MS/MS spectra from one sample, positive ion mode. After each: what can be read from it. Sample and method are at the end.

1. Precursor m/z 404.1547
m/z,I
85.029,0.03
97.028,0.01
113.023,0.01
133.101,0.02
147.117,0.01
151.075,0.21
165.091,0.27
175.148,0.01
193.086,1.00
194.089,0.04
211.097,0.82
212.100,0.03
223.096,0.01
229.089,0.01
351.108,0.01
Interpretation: Composition C17H26NO10+; not identified further. Confidence 1.00. Observed at 168 s.
Peak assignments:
  151.075 C9H11O2+
  165.091 C10H13O2+
  193.086 C11H13O3+
  211.097 C11H15O4+

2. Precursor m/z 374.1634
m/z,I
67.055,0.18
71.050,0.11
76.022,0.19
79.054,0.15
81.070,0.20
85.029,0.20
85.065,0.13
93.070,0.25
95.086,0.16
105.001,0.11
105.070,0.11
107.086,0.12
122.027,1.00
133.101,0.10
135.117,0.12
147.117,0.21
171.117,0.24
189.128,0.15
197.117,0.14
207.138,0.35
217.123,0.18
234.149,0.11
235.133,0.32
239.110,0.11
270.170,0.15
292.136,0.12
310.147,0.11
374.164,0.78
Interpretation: Composition C17H28NO6S+; not identified further. Confidence 0.99. Observed at 171 s.
Peak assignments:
  67.055 C5H7+
  71.050 C4H7O+
  76.022 C2H6NS+
  79.054 C6H7+
  81.070 C6H9+
  85.029 C4H5O2+
  85.065 C5H9O+
  93.070 C7H9+
  95.086 C7H11+
  105.001 C3H5O2S+
  105.070 C8H9+
  107.086 C8H11+
  122.027 C3H8NO2S+
  133.101 C10H13+
  135.117 C10H15+
  147.117 C11H15+
  171.117 C13H15+
  189.128 C13H17O+
  197.117 C11H17O3+
  207.138 C13H19O2+
  217.123 C14H17O2+
  234.149 C14H20NO2+
  235.133 C14H19O3+
  239.110 C13H19O2S+
  270.170 C14H24NO4+
  292.136 C16H22NO2S+
  310.147 C16H24NO3S+
  374.164 precursor

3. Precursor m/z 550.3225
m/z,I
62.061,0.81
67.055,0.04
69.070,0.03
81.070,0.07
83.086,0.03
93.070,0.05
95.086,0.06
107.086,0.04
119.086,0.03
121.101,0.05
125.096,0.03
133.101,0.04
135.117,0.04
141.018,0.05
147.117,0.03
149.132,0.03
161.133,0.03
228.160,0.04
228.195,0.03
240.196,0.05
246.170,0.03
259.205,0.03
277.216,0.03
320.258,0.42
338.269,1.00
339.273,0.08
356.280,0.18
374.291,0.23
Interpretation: Composition C26H48NO11+; not identified further. Confidence 0.99. Observed at 173 s.
Peak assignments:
  62.061 C2H8NO+
  81.070 C6H9+
  93.070 C7H9+
  95.086 C7H11+
  107.086 C8H11+
  121.101 C9H13+
  135.117 C10H15+
  141.018 C6H5O4+
  228.160 C12H22NO3+
  240.196 C14H26NO2+
  320.258 C20H34NO2+
  338.269 C20H36NO3+
  356.280 C20H38NO4+
  374.291 C20H40NO5+

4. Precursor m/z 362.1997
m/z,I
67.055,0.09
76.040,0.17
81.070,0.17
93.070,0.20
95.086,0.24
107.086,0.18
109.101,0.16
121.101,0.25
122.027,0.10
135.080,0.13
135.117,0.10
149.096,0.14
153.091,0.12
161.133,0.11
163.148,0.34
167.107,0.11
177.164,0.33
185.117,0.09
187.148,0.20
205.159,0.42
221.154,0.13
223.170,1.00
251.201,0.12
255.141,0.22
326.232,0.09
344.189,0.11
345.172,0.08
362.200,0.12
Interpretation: Ion C17H32NO5S+, likely [M+H]+ of C17H31NO5S; structure open. Confidence 0.90. Observed at 176 s.
Peak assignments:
  67.055 C5H7+
  76.040 C2H6NO2+
  81.070 C6H9+
  93.070 C7H9+
  95.086 C7H11+
  107.086 C8H11+
  109.101 C8H13+
  121.101 C9H13+
  122.027 C3H8NO2S+
  135.080 C9H11O+
  135.117 C10H15+
  149.096 C10H13O+
  153.091 C9H13O2+
  161.133 C12H17+
  163.148 C12H19+
  167.107 C10H15O2+
  177.164 C13H21+
  185.117 C10H17O3+
  187.148 C14H19+
  205.159 C14H21O+
  221.154 C14H21O2+
  223.170 C14H23O2+
  251.201 C16H27O2+
  255.141 C14H23O2S+
  344.189 C17H30NO4S+
  345.172 C17H29O5S+
  362.200 precursor

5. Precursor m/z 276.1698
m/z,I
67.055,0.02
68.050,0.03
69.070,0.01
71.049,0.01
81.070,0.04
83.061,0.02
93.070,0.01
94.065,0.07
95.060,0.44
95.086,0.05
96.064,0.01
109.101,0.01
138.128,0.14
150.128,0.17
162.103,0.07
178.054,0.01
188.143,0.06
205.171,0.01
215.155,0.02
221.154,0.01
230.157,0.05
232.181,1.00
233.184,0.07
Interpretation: Composition C15H22N3O2+; not identified further. Confidence 0.95. Observed at 177 s.
Peak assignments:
  81.070 C6H9+
  94.065 C6H8N+
  95.060 C5H7N2+
  95.086 C7H11+
  138.128 C9H16N+
  150.128 C10H16N+
  162.103 C9H12N3+
  188.143 C13H18N+
  232.181 C14H22N3+
Ranked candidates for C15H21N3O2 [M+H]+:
  CCCCCc1cccn1C(Cc1cnc[nH]1)C(=O)O (in silico) (0.12)
  other (0.88)

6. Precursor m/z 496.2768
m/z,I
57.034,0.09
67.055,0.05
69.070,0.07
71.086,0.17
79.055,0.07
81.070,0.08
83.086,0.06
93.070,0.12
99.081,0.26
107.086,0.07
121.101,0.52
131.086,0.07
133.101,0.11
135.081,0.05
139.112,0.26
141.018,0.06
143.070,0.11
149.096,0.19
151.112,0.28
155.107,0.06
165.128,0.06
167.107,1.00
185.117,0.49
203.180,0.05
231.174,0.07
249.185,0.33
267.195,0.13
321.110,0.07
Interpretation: Ion C22H42NO11+, likely [M+NH4]+ of C22H38O11; structure open. Confidence 0.98. Observed at 178 s.
Peak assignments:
  57.034 C3H5O+
  67.055 C5H7+
  69.070 C5H9+
  71.086 C5H11+
  79.055 C6H7+
  81.070 C6H9+
  83.086 C6H11+
  93.070 C7H9+
  99.081 C6H11O+
  107.086 C8H11+
  121.101 C9H13+
  131.086 C10H11+
  133.101 C10H13+
  135.081 C9H11O+
  139.112 C9H15O+
  141.018 C6H5O4+
  143.070 C7H11O3+
  149.096 C10H13O+
  151.112 C10H15O+
  155.107 C9H15O2+
  165.128 C11H17O+
  167.107 C10H15O2+
  185.117 C10H17O3+
  203.180 C15H23+
  231.174 C16H23O+
  249.185 C16H25O2+
  267.195 C16H27O3+

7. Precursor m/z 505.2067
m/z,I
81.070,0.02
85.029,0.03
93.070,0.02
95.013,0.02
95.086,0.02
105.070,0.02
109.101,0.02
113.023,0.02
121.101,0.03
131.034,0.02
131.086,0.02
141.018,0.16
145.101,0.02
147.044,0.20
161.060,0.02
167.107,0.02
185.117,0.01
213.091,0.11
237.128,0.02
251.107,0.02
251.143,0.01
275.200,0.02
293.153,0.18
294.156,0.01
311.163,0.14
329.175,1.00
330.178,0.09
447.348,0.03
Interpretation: Ion C26H33O10+, likely [M+H]+ of C26H32O10; structure open. Confidence 0.92. Observed at 186 s.
Peak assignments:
  141.018 C6H5O4+
  147.044 C9H7O2+
  213.091 C14H13O2+
  293.153 C20H21O2+
  311.163 C20H23O3+
  329.175 C20H25O4+

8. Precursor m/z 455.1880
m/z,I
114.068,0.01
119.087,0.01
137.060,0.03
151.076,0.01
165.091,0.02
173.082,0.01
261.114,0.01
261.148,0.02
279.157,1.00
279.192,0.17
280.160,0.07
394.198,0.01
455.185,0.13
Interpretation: Composition C20H32NaO10+; not identified further. Confidence 0.99. Observed at 187 s.
Peak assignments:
  279.157 C14H24NaO4+
  279.192 C15H28NaO3+
  455.185 precursor

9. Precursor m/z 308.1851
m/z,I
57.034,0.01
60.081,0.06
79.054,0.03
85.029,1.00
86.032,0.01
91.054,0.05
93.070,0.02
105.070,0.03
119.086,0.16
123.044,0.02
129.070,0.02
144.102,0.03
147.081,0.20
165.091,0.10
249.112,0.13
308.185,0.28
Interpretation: Tentative composition C17H26NO4+. Confidence 0.65. Observed at 189 s.
Peak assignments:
  60.081 C3H10N+
  85.029 C4H5O2+
  91.054 C7H7+
  119.086 C9H11+
  147.081 C10H11O+
  165.091 C10H13O2+
  249.112 C14H17O4+
  308.185 precursor

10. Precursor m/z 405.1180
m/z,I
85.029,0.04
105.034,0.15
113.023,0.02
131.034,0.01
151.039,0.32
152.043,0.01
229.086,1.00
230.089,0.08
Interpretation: Ion C20H21O9+, likely [M+H]+ of C20H20O9; structure open. Confidence 0.99. Observed at 189 s.
Peak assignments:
  105.034 C7H5O+
  151.039 C8H7O3+
  229.086 C14H13O3+
Ranked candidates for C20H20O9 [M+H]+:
  COc1ccc(C(=O)c2ccccc2)c(OC2OC(C(=O)O)C(O)C(O)C2O)c1 (in silico) (0.20)
  other (0.80)

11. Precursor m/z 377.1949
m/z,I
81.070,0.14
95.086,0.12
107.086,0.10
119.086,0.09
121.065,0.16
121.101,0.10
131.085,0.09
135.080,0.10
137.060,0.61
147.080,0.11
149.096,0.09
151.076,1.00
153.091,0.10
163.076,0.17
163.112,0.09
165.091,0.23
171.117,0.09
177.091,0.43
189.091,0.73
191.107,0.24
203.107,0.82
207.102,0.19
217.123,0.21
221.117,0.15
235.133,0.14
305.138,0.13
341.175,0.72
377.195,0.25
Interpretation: Ion C21H29O6+, likely [M+H]+ of C21H28O6; structure open. Likely class: Dibenzylbutane lignans. Confidence 0.97. Observed at 191 s.
Peak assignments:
  81.070 C6H9+
  95.086 C7H11+
  107.086 C8H11+
  119.086 C9H11+
  121.065 C8H9O+
  121.101 C9H13+
  131.085 C10H11+
  135.080 C9H11O+
  137.060 C8H9O2+
  147.080 C10H11O+
  149.096 C10H13O+
  151.076 C9H11O2+
  153.091 C9H13O2+
  163.076 C10H11O2+
  163.112 C11H15O+
  165.091 C10H13O2+
  171.117 C13H15+
  177.091 C11H13O2+
  189.091 C12H13O2+
  191.107 C12H15O2+
  203.107 C13H15O2+
  207.102 C12H15O3+
  217.123 C14H17O2+
  221.117 C13H17O3+
  235.133 C14H19O3+
  305.138 C17H21O5+
  341.175 C21H25O4+
  377.195 precursor

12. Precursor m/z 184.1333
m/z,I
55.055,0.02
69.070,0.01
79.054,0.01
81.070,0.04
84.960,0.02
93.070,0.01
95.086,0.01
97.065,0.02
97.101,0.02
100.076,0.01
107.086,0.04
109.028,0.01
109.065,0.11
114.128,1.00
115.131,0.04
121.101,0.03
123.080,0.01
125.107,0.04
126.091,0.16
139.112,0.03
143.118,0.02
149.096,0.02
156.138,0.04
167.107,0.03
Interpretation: Composition C10H18NO2+; not identified further. Confidence 0.99. Observed at 198 s.
Peak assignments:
  109.065 C7H9O+
  114.128 C7H16N+
  126.091 C7H12NO+
  156.138 C9H18NO+
Ranked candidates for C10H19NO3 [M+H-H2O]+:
  N-Acetylaminooctanoic acid, CCCCCCC(NC(C)=O)C(=O)O (0.29)
  other (0.71)

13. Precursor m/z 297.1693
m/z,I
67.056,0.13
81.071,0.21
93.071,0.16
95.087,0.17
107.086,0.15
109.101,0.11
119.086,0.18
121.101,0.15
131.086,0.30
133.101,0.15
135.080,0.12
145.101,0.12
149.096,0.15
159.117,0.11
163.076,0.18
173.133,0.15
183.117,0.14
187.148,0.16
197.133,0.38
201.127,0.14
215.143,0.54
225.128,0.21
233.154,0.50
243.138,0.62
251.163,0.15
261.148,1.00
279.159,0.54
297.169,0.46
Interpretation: Composition C16H25O5+; not identified further. Confidence 0.93. Observed at 208 s.
Peak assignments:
  107.086 C8H11+
  109.101 C8H13+
  119.086 C9H11+
  121.101 C9H13+
  131.086 C10H11+
  133.101 C10H13+
  135.080 C9H11O+
  145.101 C11H13+
  149.096 C10H13O+
  159.117 C12H15+
  163.076 C10H11O2+
  173.133 C13H17+
  183.117 C14H15+
  187.148 C14H19+
  197.133 C15H17+
  201.127 C14H17O+
  215.143 C15H19O+
  225.128 C16H17O+
  233.154 C15H21O2+
  243.138 C16H19O2+
  251.163 C15H23O3+
  261.148 C16H21O3+
  279.159 C16H23O4+
  297.169 precursor

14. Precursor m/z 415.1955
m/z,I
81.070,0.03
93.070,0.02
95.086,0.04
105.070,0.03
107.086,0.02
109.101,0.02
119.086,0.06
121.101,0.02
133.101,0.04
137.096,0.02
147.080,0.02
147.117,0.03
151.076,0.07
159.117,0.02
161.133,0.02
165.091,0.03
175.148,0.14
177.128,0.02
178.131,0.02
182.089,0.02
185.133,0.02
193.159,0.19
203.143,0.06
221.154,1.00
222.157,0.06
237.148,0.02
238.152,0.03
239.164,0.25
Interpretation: Ion C20H31O9+, likely [M+H]+ of C20H30O9; structure open. Confidence 0.94. Observed at 212 s.
Peak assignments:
  119.086 C9H11+
  151.076 C9H11O2+
  175.148 C13H19+
  193.159 C13H21O+
  203.143 C14H19O+
  221.154 C14H21O2+
  239.164 C14H23O3+

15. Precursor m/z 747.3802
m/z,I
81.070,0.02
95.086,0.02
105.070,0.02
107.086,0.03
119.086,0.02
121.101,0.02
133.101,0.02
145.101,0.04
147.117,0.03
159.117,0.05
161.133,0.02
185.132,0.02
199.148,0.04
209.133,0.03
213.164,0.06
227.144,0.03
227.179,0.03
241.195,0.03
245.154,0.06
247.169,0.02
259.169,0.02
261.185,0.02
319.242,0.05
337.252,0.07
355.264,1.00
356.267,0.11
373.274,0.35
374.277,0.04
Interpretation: Composition C36H59O16+; not identified further. Confidence 1.00. Observed at 215 s.
Peak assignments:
  159.117 C12H15+
  213.164 C16H21+
  245.154 C16H21O2+
  319.242 C24H31+
  337.252 C24H33O+
  355.264 C24H35O2+
  373.274 C24H37O3+

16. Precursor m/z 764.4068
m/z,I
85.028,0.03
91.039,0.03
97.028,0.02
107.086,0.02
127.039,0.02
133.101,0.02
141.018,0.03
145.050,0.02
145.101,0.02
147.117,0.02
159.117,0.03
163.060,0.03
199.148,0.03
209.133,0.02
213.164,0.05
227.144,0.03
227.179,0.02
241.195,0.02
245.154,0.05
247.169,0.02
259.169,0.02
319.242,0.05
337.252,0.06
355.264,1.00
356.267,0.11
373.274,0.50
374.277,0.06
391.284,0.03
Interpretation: Ion C36H62NO16+, likely [M+NH4]+ of C36H58O16; structure open. Likely class: Steroids and steroid derivatives. Confidence 0.97. Observed at 215 s.
Peak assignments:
  213.164 C16H21+
  245.154 C16H21O2+
  319.242 C24H31+
  337.252 C24H33O+
  355.264 C24H35O2+
  373.274 C24H37O3+
Ranked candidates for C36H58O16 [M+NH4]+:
  CC(CCC(=O)O)C1CCC2C3C(O)CC4CC(OC5OC(C(=O)O)C(O)C(OC6OC(CO)C(O)C(O)C6O)C5O)CCC4(C)C3CC(O)C12C (in silico) (0.06)
  CC(CCC(=O)O)C1CCC2C3C(O)CC4CC(OC5OC(C(=O)O)C(OC6OC(CO)C(O)C(O)C6O)C(O)C5O)CCC4(C)C3CC(O)C12C (in silico) (0.05)
  other (0.89)

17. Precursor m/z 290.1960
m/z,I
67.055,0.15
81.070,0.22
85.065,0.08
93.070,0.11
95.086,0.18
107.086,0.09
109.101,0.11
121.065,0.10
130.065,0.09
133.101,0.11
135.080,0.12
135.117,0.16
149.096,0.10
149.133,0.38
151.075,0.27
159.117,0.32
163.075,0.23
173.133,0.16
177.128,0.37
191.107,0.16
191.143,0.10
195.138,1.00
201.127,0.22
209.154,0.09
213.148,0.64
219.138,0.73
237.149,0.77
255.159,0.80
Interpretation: Composition C14H28NO5+; not identified further. Confidence 1.00. Observed at 217 s.
Peak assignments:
  67.055 C5H7+
  81.070 C6H9+
  85.065 C5H9O+
  93.070 C7H9+
  95.086 C7H11+
  107.086 C8H11+
  109.101 C8H13+
  121.065 C8H9O+
  133.101 C10H13+
  135.080 C9H11O+
  135.117 C10H15+
  149.096 C10H13O+
  149.133 C11H17+
  151.075 C9H11O2+
  159.117 C12H15+
  173.133 C13H17+
  177.128 C12H17O+
  191.107 C12H15O2+
  191.143 C13H19O+
  195.138 C12H19O2+
  201.127 C14H17O+
  209.154 C13H21O2+
  213.148 C12H21O3+
  219.138 C14H19O2+
  237.149 C14H21O3+
  255.159 C14H23O4+

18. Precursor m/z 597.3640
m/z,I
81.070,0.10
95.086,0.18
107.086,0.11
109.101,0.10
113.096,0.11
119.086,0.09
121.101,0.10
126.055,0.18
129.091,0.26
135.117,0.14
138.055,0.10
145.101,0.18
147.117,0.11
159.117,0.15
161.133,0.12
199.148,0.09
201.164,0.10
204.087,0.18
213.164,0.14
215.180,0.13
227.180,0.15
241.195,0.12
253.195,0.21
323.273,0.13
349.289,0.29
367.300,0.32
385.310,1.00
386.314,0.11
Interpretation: Composition C32H53O10+; not identified further. Confidence 1.00. Observed at 226 s.
Peak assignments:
  81.070 C6H9+
  95.086 C7H11+
  107.086 C8H11+
  109.101 C8H13+
  113.096 C7H13O+
  119.086 C9H11+
  121.101 C9H13+
  129.091 C7H13O2+
  135.117 C10H15+
  145.101 C11H13+
  147.117 C11H15+
  159.117 C12H15+
  161.133 C12H17+
  199.148 C15H19+
  201.164 C15H21+
  213.164 C16H21+
  215.180 C16H23+
  227.180 C17H23+
  241.195 C18H25+
  253.195 C19H25+
  323.273 C24H35+
  367.300 C26H39O+
  385.310 C26H41O2+

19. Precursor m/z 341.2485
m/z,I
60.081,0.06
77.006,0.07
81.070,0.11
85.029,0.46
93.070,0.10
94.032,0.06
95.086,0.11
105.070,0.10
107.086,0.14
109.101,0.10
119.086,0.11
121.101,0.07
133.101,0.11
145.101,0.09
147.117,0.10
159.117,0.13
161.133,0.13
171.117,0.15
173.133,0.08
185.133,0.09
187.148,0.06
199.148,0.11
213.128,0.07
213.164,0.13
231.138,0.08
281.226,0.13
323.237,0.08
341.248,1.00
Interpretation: Tentative composition C23H33O2+. Confidence 0.74. Observed at 237 s.
Peak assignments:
  81.070 C6H9+
  85.029 C4H5O2+
  93.070 C7H9+
  95.086 C7H11+
  105.070 C8H9+
  107.086 C8H11+
  109.101 C8H13+
  119.086 C9H11+
  121.101 C9H13+
  133.101 C10H13+
  145.101 C11H13+
  147.117 C11H15+
  159.117 C12H15+
  161.133 C12H17+
  171.117 C13H15+
  173.133 C13H17+
  185.133 C14H17+
  187.148 C14H19+
  199.148 C15H19+
  213.128 C15H17O+
  213.164 C16H21+
  231.138 C15H19O2+
  281.226 C21H29+
  323.237 C23H31O+
  341.248 precursor

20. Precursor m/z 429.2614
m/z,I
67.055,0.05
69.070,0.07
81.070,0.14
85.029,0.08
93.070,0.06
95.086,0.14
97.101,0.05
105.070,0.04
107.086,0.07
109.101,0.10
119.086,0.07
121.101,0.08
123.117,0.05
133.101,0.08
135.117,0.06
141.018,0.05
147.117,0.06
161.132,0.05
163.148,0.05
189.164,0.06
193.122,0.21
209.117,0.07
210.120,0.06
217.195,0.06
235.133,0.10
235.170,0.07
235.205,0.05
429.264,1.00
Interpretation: Ion C24H38NaO5+, likely [M+Na]+ of C24H38O5; structure open. Confidence 0.96. Observed at 241 s.
Peak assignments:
  67.055 C5H7+
  69.070 C5H9+
  81.070 C6H9+
  85.029 C4H5O2+
  93.070 C7H9+
  95.086 C7H11+
  97.101 C7H13+
  105.070 C8H9+
  107.086 C8H11+
  109.101 C8H13+
  119.086 C9H11+
  121.101 C9H13+
  123.117 C9H15+
  133.101 C10H13+
  135.117 C10H15+
  141.018 C6H5O4+
  147.117 C11H15+
  161.132 C12H17+
  163.148 C12H19+
  189.164 C14H21+
  193.122 C12H17O2+
  209.117 C12H17O3+
  217.195 C16H25+
  235.133 C14H19O3+
  235.170 C15H23O2+
  235.205 C16H27O+
  429.264 precursor
Ranked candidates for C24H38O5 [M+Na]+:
  3-alpha-7-beta-12-keto, CC(CCC(=O)O)C1CCC2C3C(O)CC4CC(O)CCC4(C)C3CC(=O)C12C (0.08)
  CC(CCC(=O)O)C1CCC2C3C(O)C(=O)C4CC(O)CCC4(C)C3CCC12C (0.03)
  other (0.89)

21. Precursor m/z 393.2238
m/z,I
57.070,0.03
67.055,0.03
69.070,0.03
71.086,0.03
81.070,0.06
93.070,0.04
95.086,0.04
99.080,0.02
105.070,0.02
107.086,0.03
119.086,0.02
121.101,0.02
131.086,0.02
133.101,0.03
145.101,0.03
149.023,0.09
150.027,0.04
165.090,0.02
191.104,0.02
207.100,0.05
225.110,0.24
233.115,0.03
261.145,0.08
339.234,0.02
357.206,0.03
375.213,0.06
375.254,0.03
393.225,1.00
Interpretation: Ion C20H34NaO6+, likely [M+Na]+ of C20H34O6; structure open. Confidence 0.93. Observed at 245 s.
Peak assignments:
  57.070 C4H9+
  67.055 C5H7+
  69.070 C5H9+
  71.086 C5H11+
  81.070 C6H9+
  93.070 C7H9+
  95.086 C7H11+
  99.080 C6H11O+
  105.070 C8H9+
  107.086 C8H11+
  119.086 C9H11+
  121.101 C9H13+
  131.086 C10H11+
  133.101 C10H13+
  145.101 C11H13+
  149.023 C8H5O3+
  165.090 C10H13O2+
  191.104 C10H16NaO2+
  207.100 C10H16NaO3+
  225.110 C10H18NaO4+
  233.115 C12H18NaO3+
  261.145 C14H22NaO3+
  375.213 C20H32NaO5+
  393.225 precursor

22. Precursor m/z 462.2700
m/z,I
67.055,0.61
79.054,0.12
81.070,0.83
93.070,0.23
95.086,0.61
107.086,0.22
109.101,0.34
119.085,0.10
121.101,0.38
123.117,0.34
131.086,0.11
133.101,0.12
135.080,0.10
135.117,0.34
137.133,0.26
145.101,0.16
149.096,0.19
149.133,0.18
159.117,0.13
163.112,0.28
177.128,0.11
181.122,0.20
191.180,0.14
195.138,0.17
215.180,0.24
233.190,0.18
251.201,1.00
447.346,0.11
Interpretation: Ion C22H40NO9+, likely [M+NH4]+ of C22H36O9; structure open. Confidence 0.93. Observed at 247 s.
Peak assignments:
  67.055 C5H7+
  79.054 C6H7+
  81.070 C6H9+
  93.070 C7H9+
  95.086 C7H11+
  107.086 C8H11+
  109.101 C8H13+
  119.085 C9H11+
  121.101 C9H13+
  123.117 C9H15+
  131.086 C10H11+
  133.101 C10H13+
  135.080 C9H11O+
  135.117 C10H15+
  137.133 C10H17+
  145.101 C11H13+
  149.096 C10H13O+
  149.133 C11H17+
  159.117 C12H15+
  163.112 C11H15O+
  177.128 C12H17O+
  181.122 C11H17O2+
  191.180 C14H23+
  195.138 C12H19O2+
  215.180 C16H23+
  233.190 C16H25O+
  251.201 C16H27O2+

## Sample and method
Sample origin: Homo sapiens
Mass spectrometer: Q Exactive
Preparation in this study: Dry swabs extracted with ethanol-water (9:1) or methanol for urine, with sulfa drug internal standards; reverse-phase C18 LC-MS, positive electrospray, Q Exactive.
Clinical group: healthy
Method: C18 positive ESI, Q Exactive
Material: urine
Extract: methanol
Dataset: Amerindians UrbanizationGradient
